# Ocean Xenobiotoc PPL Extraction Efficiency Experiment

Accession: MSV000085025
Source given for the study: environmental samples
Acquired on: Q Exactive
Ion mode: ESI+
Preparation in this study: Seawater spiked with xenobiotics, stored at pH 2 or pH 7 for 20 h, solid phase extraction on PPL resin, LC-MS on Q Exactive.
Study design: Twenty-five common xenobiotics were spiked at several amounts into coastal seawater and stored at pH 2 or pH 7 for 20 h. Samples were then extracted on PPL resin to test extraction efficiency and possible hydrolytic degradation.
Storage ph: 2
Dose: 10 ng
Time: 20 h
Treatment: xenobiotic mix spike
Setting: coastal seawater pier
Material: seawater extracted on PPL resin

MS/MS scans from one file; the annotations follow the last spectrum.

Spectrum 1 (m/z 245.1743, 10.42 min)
79.0547; 5.98 C6H7+ loss of C7H18O4
81.0704; 23.97 C6H9+ loss of C7H16O4
83.0860; 24.82 C6H11+ loss of C7H14O4
85.0653; 3.37
91.0547; 3.34
93.0703; 26.07 C7H9+ loss of C6H16O4
95.0859; 13.85 C7H11+ loss of C6H14O4
97.0652; 14.05 C6H9O+ loss of C7H16O3
97.1015; 4.85 C7H13+ loss of C6H12O4
107.0858; 18.98 C8H11+ loss of C5H14O4
109.1014; 8.75 C8H13+ loss of C5H12O4
111.0807; 12.26 C7H11O+ loss of C6H14O3
117.0700; 3.49
121.1013; 13.13
123.1170; 3.57
125.0962; 3.19
131.0855; 3.41
133.1012; 4.81
135.1168; 11.11 C10H15+ loss of C3H10O4
149.1324; 100.00 C11H17+ loss of C2H8O4
159.1167; 24.18 C12H15+ loss of CH10O4
167.1429; 55.13 C11H19O+ loss of C2H6O3
177.1273; 15.44 C12H17O+ loss of CH8O3
195.1378; 8.03 C12H19O2+ loss of CH6O2
199.1691; 6.56 C12H23O2+ loss of CH2O2
213.1482; 4.17 C12H21O3+ loss of CH4O
231.1589; 6.12 C12H23O4+ loss of CH2
245.1743; 52.88 C13H25O4+ (precursor)
Spectrum 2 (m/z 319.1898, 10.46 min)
81.0705; 15.77 C6H9+
85.1018; 18.64 C6H13+
89.0602; 89.06
93.0704; 11.59 C7H9+
95.0860; 20.03 C7H11+
105.0703; 7.58 C8H9+
107.0858; 13.01 C8H11+
109.1015; 17.18 C8H13+
119.0857; 10.63 C9H11+
121.1014; 14.31
123.1169; 8.07 C9H15+ loss of C10H12O4
133.0860; 17.48
133.1011; 10.03
135.1168; 9.67 C10H15+ loss of C9H12O4
145.1014; 6.48 C11H13+ loss of C8H14O4
147.1169; 9.71 C11H15+ loss of C8H12O4
149.1325; 7.43 C11H17+ loss of C8H10O4
151.0965; 26.71 C6H15O4+ loss of C13H12
159.1171; 6.31 C12H15+ loss of C7H12O4
161.0961; 7.62 C11H13O+ loss of C8H14O3
185.1327; 6.32 C14H17+ loss of C5H10O4
189.0909; 9.90 C12H13O2+ loss of C7H14O2
199.1481; 7.09 C15H19+ loss of C4H8O4
231.1012; 9.09 C14H15O3+ loss of C5H12O
245.1538; 6.74 C16H21O2+ loss of C3H6O2
273.2216; 7.92
301.2166; 18.14
319.1902; 100.00 C19H27O4+ (precursor)
Spectrum 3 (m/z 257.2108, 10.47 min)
79.0548; 5.68 C6H7+ loss of C9H22O3
81.0704; 58.25 C6H9+ loss of C9H20O3
83.0861; 50.63 C6H11+ loss of C9H18O3
85.0653; 5.58 C5H9O+ loss of C10H20O2
93.0703; 9.89 C7H9+ loss of C8H20O3
95.0859; 100.00 C7H11+ loss of C8H18O3
97.1016; 40.94 C7H13+ loss of C8H16O3
105.0702; 4.52 C8H9+ loss of C7H20O3
107.0858; 15.88 C8H11+ loss of C7H18O3
109.1014; 81.69 C8H13+ loss of C7H16O3
111.0807; 8.12 C7H11O+ loss of C8H18O2
111.1171; 6.03 C8H15+ loss of C7H14O3
115.1120; 5.65 C7H15O+ loss of C8H14O2
119.0857; 7.88 C9H11+ loss of C6H18O3
121.1013; 7.74
123.1169; 46.22 C9H15+ loss of C6H14O3
125.0962; 6.54 C8H13O+ loss of C7H16O2
133.1012; 16.32
137.1324; 8.94 C10H17+ loss of C5H12O3
147.1168; 12.19
149.1324; 8.91
161.1324; 5.64 C12H17+ loss of C3H12O3
179.1793; 45.70 C13H23+ loss of C2H6O3
189.1637; 40.50 C14H21+ loss of CH8O3
197.1899; 9.09 C13H25O+ loss of C2H4O2
207.1742; 16.11 C14H23O+ loss of CH6O2
225.1847; 16.28 C14H25O2+ loss of CH4O
243.1953; 98.10 C14H27O3+ loss of CH2
Spectrum 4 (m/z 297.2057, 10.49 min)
79.0548; 17.58 C6H7+
81.0704; 52.59 C6H9+
83.0497; 31.08 C5H7O+
83.0860; 19.46 C6H11+
93.0703; 35.55 C7H9+
95.0859; 74.71 C7H11+
97.0651; 16.59 C6H9O+
97.1016; 17.37 C7H13+
107.0858; 37.38 C8H11+ loss of C9H18O4
109.1014; 43.95 C8H13+ loss of C9H16O4
111.0443; 98.68 C6H7O2+ loss of C11H22O2
119.0857; 18.54 C9H11+ loss of C8H18O4
121.1013; 47.34
123.1169; 18.68 C9H15+ loss of C8H14O4
125.0598; 15.72 C7H9O2+ loss of C10H20O2
133.1011; 16.43
135.1168; 35.42 C10H15+ loss of C7H14O4
147.1167; 17.80 C11H15+ loss of C6H14O4
149.1324; 21.35 C11H17+ loss of C6H12O4
177.1636; 16.33 C13H21+ loss of C4H8O4
191.1792; 22.80 C14H23+ loss of C3H6O4
201.1637; 17.91 C15H21+ loss of C2H8O4
209.1898; 100.00 C14H25O+ loss of C3H4O3
219.1743; 18.44 C15H23O+ loss of C2H6O3
237.1847; 50.10 C15H25O2+ loss of C2H4O2
265.1796; 89.65 C16H25O3+ loss of CH4O
279.2313; 46.44
283.1900; 88.09
Spectrum 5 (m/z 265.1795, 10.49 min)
79.0548; 25.59 C6H7+ loss of C10H18O3
81.0704; 64.45 C6H9+ loss of C10H16O3
83.0497; 52.20 C5H7O+ loss of C11H18O2
83.0861; 19.53 C6H11+ loss of C10H14O3
91.0547; 14.61 C7H7+ loss of C9H18O3
93.0703; 43.53 C7H9+ loss of C9H16O3
95.0860; 82.03 C7H11+ loss of C9H14O3
97.0652; 18.16 C6H9O+ loss of C10H16O2
97.1016; 14.53 C7H13+ loss of C9H12O3
105.0702; 13.55 C8H9+ loss of C8H16O3
107.0858; 41.09 C8H11+ loss of C8H14O3
109.1015; 44.73 C8H13+ loss of C8H12O3
111.0443; 100.00 C6H7O2+ loss of C10H18O
119.0857; 17.52 C9H11+ loss of C7H14O3
121.1013; 48.10
123.1169; 19.09 C9H15+ loss of C7H10O3
131.0856; 15.04 C10H11+ loss of C6H14O3
133.1012; 18.24
135.0806; 14.32
135.1168; 39.18 C10H15+ loss of C6H10O3
145.1011; 16.94 C11H13+ loss of C5H12O3
149.0960; 12.59
149.1325; 20.17 C11H17+ loss of C5H8O3
181.1222; 17.19 C11H17O2+ loss of C5H8O
191.1792; 18.26
209.1898; 49.80
237.1848; 17.60
265.1799; 94.34 C16H25O3+ (precursor)
Spectrum 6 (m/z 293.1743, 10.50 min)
81.0705; 21.86 C6H9+
83.0861; 7.70 C6H11+
85.0653; 10.76 C5H9O+
93.0703; 10.18 C7H9+
95.0860; 26.68 C7H11+ loss of C10H14O4
107.0859; 11.86 C8H11+ loss of C9H14O4
109.1015; 17.81 C8H13+ loss of C9H12O4
119.0857; 7.46 C9H11+ loss of C8H14O4
121.1014; 13.40
123.1170; 11.22 C9H15+ loss of C8H10O4
133.1012; 9.12
135.0804; 6.49 C9H11O+ loss of C8H14O3
135.1168; 12.41 C10H15+ loss of C7H10O4
145.1013; 6.19 C11H13+ loss of C6H12O4
147.1169; 6.55 C11H15+ loss of C6H10O4
149.0234; 27.64 C8H5O3+ loss of C9H20O
149.0961; 6.98 C10H13O+ loss of C7H12O3
149.1326; 7.19 C11H17+ loss of C6H8O4
159.1169; 6.99 C12H15+ loss of C5H10O4
163.0755; 6.99 C10H11O2+ loss of C7H14O2
177.0910; 13.15 C11H13O2+ loss of C6H12O2
209.1172; 8.16 C12H17O3+ loss of C5H8O
219.1379; 100.00 C14H19O2+ loss of C3H6O2
233.1533; 9.44 C15H21O2+ loss of C2H4O2
237.1119; 11.19 C13H17O4+ loss of C4H8
261.1483; 35.23 C16H21O3+ loss of CH4O
275.2004; 6.26
293.1744; 16.47 C17H25O4+ (precursor)
Spectrum 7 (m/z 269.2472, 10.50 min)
79.0548; 3.15
81.0704; 26.71 C6H9+ loss of C11H24O2
83.0861; 29.35 C6H11+ loss of C11H22O2
85.0653; 12.34 C5H9O+ loss of C12H24O
93.0704; 8.68 C7H9+ loss of C10H24O2
95.0860; 43.58 C7H11+ loss of C10H22O2
97.1016; 19.18 C7H13+ loss of C10H20O2
99.0809; 4.35 C6H11O+ loss of C11H22O
107.0859; 22.36 C8H11+ loss of C9H22O2
109.1015; 100.00 C8H13+ loss of C9H20O2
111.1171; 19.24 C8H15+ loss of C9H18O2
121.1014; 25.85
123.1170; 72.27 C9H15+ loss of C8H18O2
125.0963; 5.09 C8H13O+ loss of C9H20O
125.1326; 3.24
127.1119; 22.00 C8H15O+ loss of C9H18O
135.1169; 24.34 C10H15+ loss of C7H18O2
137.1325; 40.99 C10H17+ loss of C7H16O2
149.1325; 28.20
151.1481; 13.67 C11H19+ loss of C6H14O2
163.1481; 22.99
165.1637; 4.29 C12H21+ loss of C5H12O2
177.1637; 14.70
191.1793; 27.22 C14H23+ loss of C3H10O2
193.1950; 6.65 C14H25+ loss of C3H8O2
233.2263; 18.36 C17H29+ loss of 2 H2O
251.2004; 2.91
269.2476; 12.39 C17H33O2+ (precursor)
Spectrum 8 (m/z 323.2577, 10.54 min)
79.0548; 20.83 C6H7+
81.0704; 96.92 C6H9+
83.0861; 68.02 C6H11+
93.0703; 44.07 C7H9+
95.0859; 100.00 C7H11+
97.0652; 21.14 C6H9O+
97.1016; 56.64 C7H13+
105.0703; 26.49 C8H9+
107.0858; 53.61 C8H11+
109.1015; 72.17 C8H13+
111.1171; 21.44 C8H15+
119.0857; 41.63 C9H11+
121.1013; 52.00
123.1169; 47.44 C9H15+
133.1012; 46.75
135.1168; 41.33 C10H15+ loss of C10H20O3
139.1117; 34.62 C9H15O+ loss of C11H20O2
147.1167; 39.26 C11H15+ loss of C9H20O3
149.0233; 95.17
149.1324; 30.05 C11H17+ loss of C9H18O3
161.1324; 40.67 C12H17+ loss of C8H18O3
163.1480; 20.62 C12H19+ loss of C8H16O3
165.1273; 25.00 C11H17O+ loss of C9H18O2
175.1480; 23.00 C13H19+ loss of C7H16O3
179.1427; 21.75 C12H19O+ loss of C8H16O2
277.2522; 37.89 C19H33O+ loss of CH2O2
291.1594; 23.49
305.2467; 92.63
Spectrum 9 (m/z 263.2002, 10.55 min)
79.0548; 8.44 C6H7+ loss of C11H20O2
81.0705; 24.33 C6H9+ loss of C11H18O2
91.0546; 7.20 C7H7+ loss of C10H20O2
93.0703; 17.90 C7H9+ loss of C10H18O2
95.0860; 29.47 C7H11+ loss of C10H16O2
105.0702; 11.92 C8H9+ loss of C9H18O2
107.0859; 16.38 C8H11+ loss of C9H16O2
109.1015; 19.20 C8H13+ loss of C9H14O2
119.0857; 13.21 C9H11+ loss of C8H16O2
121.1013; 18.51
123.0806; 8.83 C8H11O+ loss of C9H16O
123.1170; 12.32 C9H15+ loss of C8H12O2
133.1012; 20.48
135.1168; 14.70 C10H15+ loss of C7H12O2
137.0960; 6.99 C9H13O+ loss of C8H14O
147.1168; 17.65 C11H15+ loss of C6H12O2
149.1325; 11.41 C11H17+ loss of C6H10O2
151.1118; 7.28 C10H15O+ loss of C7H12O
161.1325; 12.54 C12H17+ loss of C5H10O2
163.1479; 7.68 C12H19+ loss of C5H8O2
165.1272; 13.65 C11H17O+ loss of C6H10O
179.1429; 11.81 C12H19O+ loss of C5H8O
217.1950; 17.44 C16H25+ loss of CH2O2
222.1205; 10.42
227.1792; 14.56 C17H23+ loss of 2 H2O
235.2055; 28.34 C16H27O+ loss of CO
245.1898; 16.82 C17H25O+ loss of H2O
263.2003; 100.00 C17H27O2+ (precursor)
Spectrum 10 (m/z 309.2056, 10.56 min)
81.0705; 17.26 C6H9+
83.0861; 14.36 C6H11+
95.0860; 19.48 C7H11+
107.0859; 14.81 C8H11+
109.1015; 12.90 C8H13+
115.0393; 66.46 C5H7O3+ loss of C13H22O
119.0857; 18.91 C9H11+ loss of C9H18O4
121.1014; 14.44
123.0443; 18.14 C7H7O2+ loss of C11H22O2
133.1013; 39.79
135.1168; 13.43 C10H15+ loss of C8H14O4
137.0597; 57.62 C8H9O2+ loss of C10H20O2
147.1168; 21.67 C11H15+ loss of C7H14O4
151.1118; 18.32 C10H15O+ loss of C8H14O3
161.0960; 14.64 C11H13O+ loss of C7H16O3
165.0546; 41.60 C9H9O3+ loss of C9H20O
175.1118; 24.35 C12H15O+ loss of C6H14O3
179.1067; 36.84 C11H15O2+ loss of C7H14O2
183.0652; 12.74 C9H11O4+ loss of C9H18
193.1223; 100.00 C12H17O2+ loss of C6H12O2
197.0808; 19.64 C10H13O4+ loss of C8H16
221.1171; 56.40 C13H17O3+ loss of C5H12O
225.1484; 16.36 C13H21O3+ loss of C5H8O
249.1849; 28.03 C16H25O2+ loss of C2H4O2
253.1436; 32.03 C14H21O4+ loss of C4H8
277.1798; 22.40 C17H25O3+ loss of CH4O
277.2158; 15.76
281.2110; 51.51 C17H29O3+ loss of CO
Spectrum 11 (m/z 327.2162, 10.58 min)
81.0704; 7.30 C6H9+
93.0703; 4.71 C7H9+
95.0859; 8.48 C7H11+
99.0808; 14.33 C6H11O+
107.0858; 4.65 C8H11+
109.1014; 5.90 C8H13+
119.0856; 3.56
121.1013; 5.18
133.1011; 4.20
135.1167; 4.69 C10H15+ loss of C8H16O5
137.0960; 3.41
147.1167; 3.63
149.1324; 4.08 C11H17+ loss of C7H14O5
161.1323; 3.48
165.0909; 16.08 C10H13O2+ loss of C8H18O3
179.1064; 4.25 C11H15O2+ loss of C7H16O3
207.1013; 14.99
221.1533; 19.74 C14H21O2+ loss of C4H10O3
231.2103; 4.29 C17H27+ loss of CH4O5
239.1275; 5.51 C13H19O4+ loss of C5H12O
249.2209; 4.22
259.2056; 5.22
263.1638; 100.00 C16H23O3+ loss of C2H8O2
267.2314; 7.56
277.2158; 40.26
295.1897; 47.63
295.2260; 27.91
309.2422; 4.39
Spectrum 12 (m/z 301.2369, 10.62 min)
79.0548; 15.47 C6H7+
81.0704; 77.20 C6H9+
83.0861; 52.69 C6H11+
93.0703; 33.23 C7H9+
95.0860; 93.12 C7H11+
97.0652; 26.64 C6H9O+
97.1016; 37.87 C7H13+
107.0859; 37.45 C8H11+ loss of C9H22O4
109.1015; 69.73 C8H13+ loss of C9H20O4
111.0807; 22.35 C7H11O+ loss of C10H22O3
111.1171; 15.15 C8H15+ loss of C9H18O4
121.1013; 72.02
123.1169; 43.46 C9H15+ loss of C8H18O4
125.0962; 19.92 C8H13O+ loss of C9H20O3
133.1012; 26.81
135.1168; 77.15 C10H15+ loss of C7H18O4
137.1324; 11.25 C10H17+ loss of C7H16O4
139.1117; 14.97 C9H15O+ loss of C8H18O3
149.1324; 55.66 C11H17+ loss of C6H16O4
153.1272; 13.21 C10H17O+ loss of C7H16O3
163.1479; 16.82 C12H19+ loss of C5H14O4
205.1950; 100.00 C15H25+ loss of C2H8O4
215.1793; 23.06 C16H23+ loss of CH10O4
223.2054; 69.63 C15H27O+ loss of C2H6O3
233.1899; 12.99 C16H25O+ loss of CH8O3
251.2004; 26.88 C16H27O2+ loss of CH6O2
255.2320; 13.98 C16H31O2+ loss of CH2O2
301.2382; 94.24 C17H33O4+ (precursor)
Spectrum 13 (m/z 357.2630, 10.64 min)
79.0548; 14.59 C6H7+
81.0704; 98.54 C6H9+
83.0860; 24.22 C6H11+
93.0703; 21.94 C7H9+
95.0859; 100.00 C7H11+
97.1015; 22.16 C7H13+
107.0859; 24.27 C8H11+
109.1015; 71.39 C8H13+
119.0857; 15.83 C9H11+
121.1013; 39.04
123.1169; 38.79 C9H15+
133.1012; 30.27
135.1168; 39.58 C10H15+
137.1324; 19.20 C10H17+
147.1167; 31.62 C11H15+
149.1324; 29.13 C11H17+
151.1116; 21.63 C10H15O+
163.1480; 14.14 C12H19+ loss of C8H18O5
165.1273; 21.25 C11H17O+ loss of C9H20O4
173.1323; 11.29 C13H17+ loss of C7H20O5
229.1949; 46.92 C17H25+ loss of C3H12O5
247.2054; 41.24 C17H27O+ loss of C3H10O4
275.2003; 37.28 C18H27O2+ loss of C2H10O3
279.2316; 32.35 C18H31O2+ loss of C2H6O3
289.2519; 12.76
293.2106; 26.05
296.2944; 15.77
307.2622; 33.91
Spectrum 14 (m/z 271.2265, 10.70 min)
79.0548; 6.73 C6H7+ loss of C10H24O3
81.0704; 52.78 C6H9+ loss of C10H22O3
83.0861; 33.67 C6H11+ loss of C10H20O3
85.0653; 20.87 C5H9O+ loss of C11H22O2
93.0703; 12.56 C7H9+ loss of C9H22O3
95.0859; 100.00 C7H11+ loss of C9H20O3
97.1015; 39.18 C7H13+ loss of C9H18O3
105.0702; 6.29 C8H9+ loss of C8H22O3
107.0858; 11.29 C8H11+ loss of C8H20O3
109.1014; 56.59 C8H13+ loss of C8H18O3
111.1170; 17.59 C8H15+ loss of C8H16O3
119.0857; 9.08 C9H11+ loss of C7H20O3
121.1013; 28.05
123.1169; 35.82 C9H15+ loss of C7H16O3
133.1012; 16.10
135.1168; 8.53 C10H15+ loss of C6H16O3
137.1324; 20.97 C10H17+ loss of C6H14O3
147.1167; 17.32 C11H15+ loss of C5H16O3
149.0596; 12.11
151.1118; 6.41
161.1324; 9.03
165.1273; 6.44
193.1950; 29.08 C14H25+ loss of C2H6O3
203.1793; 34.42 C15H23+ loss of CH8O3
211.2054; 10.78 C14H27O+ loss of C2H4O2
221.1898; 18.98 C15H25O+ loss of CH6O2
239.2003; 14.11 C15H27O2+ loss of CH4O
257.2108; 64.70 C15H29O3+ loss of CH2
Spectrum 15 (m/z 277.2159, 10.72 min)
79.0548; 9.36 C6H7+ loss of C12H22O2
81.0704; 21.95 C6H9+ loss of C12H20O2
93.0703; 19.96 C7H9+ loss of C11H20O2
95.0859; 23.91 C7H11+ loss of C11H18O2
105.0701; 7.76 C8H9+ loss of C10H20O2
107.0858; 17.48 C8H11+ loss of C10H18O2
109.1014; 18.51 C8H13+ loss of C10H16O2
119.0856; 8.14 C9H11+ loss of C9H18O2
121.1013; 17.65
123.0805; 7.06 C8H11O+ loss of C10H18O
123.1169; 9.63 C9H15+ loss of C9H14O2
133.1012; 11.33
135.1168; 12.03 C10H15+ loss of C8H14O2
147.1168; 9.06 C11H15+ loss of C7H14O2
149.1324; 9.85 C11H17+ loss of C7H12O2
151.1116; 8.27 C10H15O+ loss of C8H14O
161.0960; 11.36 C11H13O+ loss of C7H16O
161.1324; 7.09 C12H17+ loss of C6H12O2
165.1273; 15.20 C11H17O+ loss of C7H12O
179.1428; 12.87 C12H19O+ loss of C6H10O
193.1586; 10.10 C13H21O+ loss of C5H8O
221.1169; 7.18
231.2105; 15.01 C17H27+ loss of CH2O2
235.1690; 22.38 C15H23O2+ loss of C3H6
241.1946; 8.89
249.2210; 47.78 C17H29O+ loss of CO
259.2053; 10.35 C18H27O+ loss of H2O
277.2158; 100.00 C18H29O2+ (precursor)
Spectrum 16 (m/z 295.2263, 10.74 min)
81.0704; 3.03
87.0445; 14.11 C4H7O2+
95.0859; 3.98
107.0858; 2.01
109.1014; 2.71
115.0391; 100.00 C5H7O3+ loss of C13H24
119.0856; 2.87
121.1012; 2.04
133.1011; 2.56
165.0909; 3.59
179.1067; 2.79
207.1014; 46.80
222.1204; 2.42
249.2209; 2.78
263.1636; 20.34
263.1995; 3.31
277.2159; 9.88 C18H29O2+ loss of H2O
Spectrum 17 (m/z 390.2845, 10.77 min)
81.0704; 16.56 C6H9+
83.0496; 19.41 C5H7O+
83.0860; 17.31 C6H11+
93.0703; 13.22 C7H9+
95.0859; 15.42 C7H11+
97.0652; 15.32 C6H9O+
101.0600; 35.30 C5H9O2+
107.0858; 13.64 C8H11+
111.0443; 100.00 C6H7O2+
111.0807; 13.96 C7H11O+
115.0755; 65.48 C6H11O2+
121.1013; 23.89
129.0546; 47.24 C6H9O3+
129.0910; 27.37 C7H13O2+
143.0702; 60.60 C7H11O3+
143.1065; 19.75 C8H15O2+
147.1167; 12.88 C11H15+
161.0807; 56.20 C7H13O4+
163.1480; 18.01 C12H19+
181.1585; 17.50 C12H21O+
207.1378; 13.01 C13H19O2+ loss of C7H21NO4
213.1847; 15.87 C13H25O2+ loss of C7H15NO4
221.1535; 14.78
235.1689; 20.23
249.1846; 33.35
281.2109; 12.92 C17H29O3+ loss of C3H11NO3
291.2292; 19.19
309.2330; 16.42
Spectrum 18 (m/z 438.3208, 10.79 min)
81.0704; 20.42 C6H9+
83.0860; 16.70 C6H11+
85.1017; 66.99 C6H13+
87.0445; 19.68 C4H7O2+
89.0602; 100.00
93.0705; 14.01 C7H9+
95.0859; 25.56 C7H11+
97.1016; 15.55 C7H13+
103.0394; 91.55 C4H7O3+
103.0757; 78.42 C5H11O2+
107.0859; 18.07 C8H11+
109.1015; 19.80 C8H13+
119.0855; 10.88 C9H11+
121.0862; 11.65
121.1011; 20.14
131.0705; 12.96 C6H11O3+
133.0860; 64.55
133.1007; 13.22
135.1168; 14.54 C10H15+
149.0234; 22.55 C8H5O3+
149.0964; 10.70 C10H13O+
161.1326; 12.00 C12H17+
207.1230; 12.83 C9H19O5+
227.2007; 12.07 C14H27O2+
239.1487; 30.81
343.2637; 12.96 C23H35O2+ loss of C2H9NO3
420.3112; 26.64 C25H42NO4+ loss of H2O
421.3579; 21.62
Spectrum 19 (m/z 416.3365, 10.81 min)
81.0704; 72.95 C6H9+
83.0860; 36.96 C6H11+
93.0703; 30.15 C7H9+
95.0860; 100.00 C7H11+
97.0652; 18.03 C6H9O+
97.1016; 34.64 C7H13+
107.0859; 31.47 C8H11+
109.1015; 69.87 C8H13+
111.0808; 20.46 C7H11O+
119.0857; 23.82 C9H11+
121.1013; 48.00
123.0807; 17.92 C8H11O+
123.1169; 49.27 C9H15+
125.0961; 17.40 C8H13O+
133.1012; 26.68
135.1168; 38.77 C10H15+
137.1325; 26.05 C10H17+
147.1167; 24.58 C11H15+
149.1324; 27.17 C11H17+
161.1323; 19.10 C12H17+
223.1691; 21.42 C14H23O2+ loss of C9H23NO3
303.2676; 34.18
321.2780; 48.66
331.2626; 62.65
335.2929; 38.84
340.2349; 20.56
349.2734; 74.07
367.2849; 24.29 C22H39O4+ loss of CH7NO
Spectrum 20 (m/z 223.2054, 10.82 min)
79.0548; 2.89 C6H7+ loss of C9H20O
81.0704; 9.55 C6H9+ loss of C9H18O
83.0496; 3.73 C5H7O+ loss of C10H20
83.0861; 5.30 C6H11+ loss of C9H16O
85.1016; 7.20 C6H13+ loss of C9H14O
93.0704; 5.24 C7H9+ loss of C8H18O
95.0860; 16.71 C7H11+ loss of C8H16O
97.0652; 5.93 C6H9O+ loss of C9H18
97.1017; 2.18 C7H13+ loss of C8H14O
107.0859; 10.73 C8H11+ loss of C7H16O
109.1015; 18.62 C8H13+ loss of C7H14O
111.0807; 6.92 C7H11O+ loss of C8H16
113.0964; 6.23 C7H13O+ loss of C8H14
121.1013; 13.72
123.1171; 3.45 C9H15+ loss of C6H12O
125.0962; 9.78 C8H13O+ loss of C7H14
129.1274; 3.79 C8H17O+ loss of C7H10
135.1168; 5.96 C10H15+ loss of C5H12O
139.1117; 2.79 C9H15O+ loss of C6H12
149.0233; 3.35
149.1324; 3.11 C11H17+ loss of C4H10O
153.1273; 3.97 C10H17O+ loss of C5H10
163.1482; 2.10 C12H19+ loss of C3H8O
165.1637; 3.73 C12H21+ loss of C3H6O
167.1431; 10.89 C11H19O+ loss of C4H8
181.1584; 2.38 C12H21O+ loss of C3H6
205.1950; 7.81 C15H25+ loss of H2O
223.2055; 100.00 C15H27O+ (precursor)

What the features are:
1 (245.1743): Ion formula C13H25O4+; adduct and structure open.
2 (319.1898): Ion formula C19H27O4+; adduct and structure open.
3 (257.2108): C15H29O3+; most likely C15H28O3 as [M+H]+. No structure assigned.
Ranked candidates for C15H28O3 [M+H]+: methyl 12-oxotetradecanoate, CCC(=O)CCCCCCCCCCC(=O)OC (0.15); none of these (0.85)
4 (297.2057): Ion formula C17H29O4+; adduct and structure open.
5 (265.1795): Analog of b-Caryophyllene oxide (C=C1CCC2OC2(C)CCC2C1CC2(C)C); mass difference +43.9898, +CO2. Formula C16H24O3, [M+H]+. Treat the relationship as a lead only. Co-elutes with 4, which gives this ion as a fragment: possibly formed in the source.
6 (293.1743): Ion formula C17H25O4+; adduct and structure open.
7 (269.2472): C17H33O2+; most likely C17H32O2 as [M+H]+. No structure assigned.
8 (323.2577): Ion formula C20H35O3+; adduct and structure open.
9 (263.2002): Ion formula C17H27O2+; adduct and structure open.
10 (309.2056): Ion formula C18H29O4+; adduct and structure open.
11 (327.2162): C18H31O5+; most likely C18H30O5 as [M+H]+. No structure assigned.
12 (301.2369): C17H33O4+; most likely C17H32O4 as [M+H]+. No structure assigned.
13 (357.2630): C20H37O5+; most likely C20H36O5 as [M+H]+. No structure assigned.
14 (271.2265): C16H31O3+; most likely C16H30O3 as [M+H]+. No structure assigned. Likely class: Fatty Acyls.
15 (277.2159): Ion formula C18H29O2+; adduct and structure open.
16 (295.2263): Ion formula C18H31O3+; adduct and structure open.
17 (390.2845): C20H40NO6+; most likely C20H36O6 as [M+NH4]+. No structure assigned.
18 (438.3208): Ion formula C25H44NO5+; adduct and structure open.
19 (416.3365): C23H46NO5+; most likely C23H42O5 as [M+NH4]+. No structure assigned.
20 (223.2054): C15H27O+; most likely C15H26O as [M+H]+. No structure assigned.
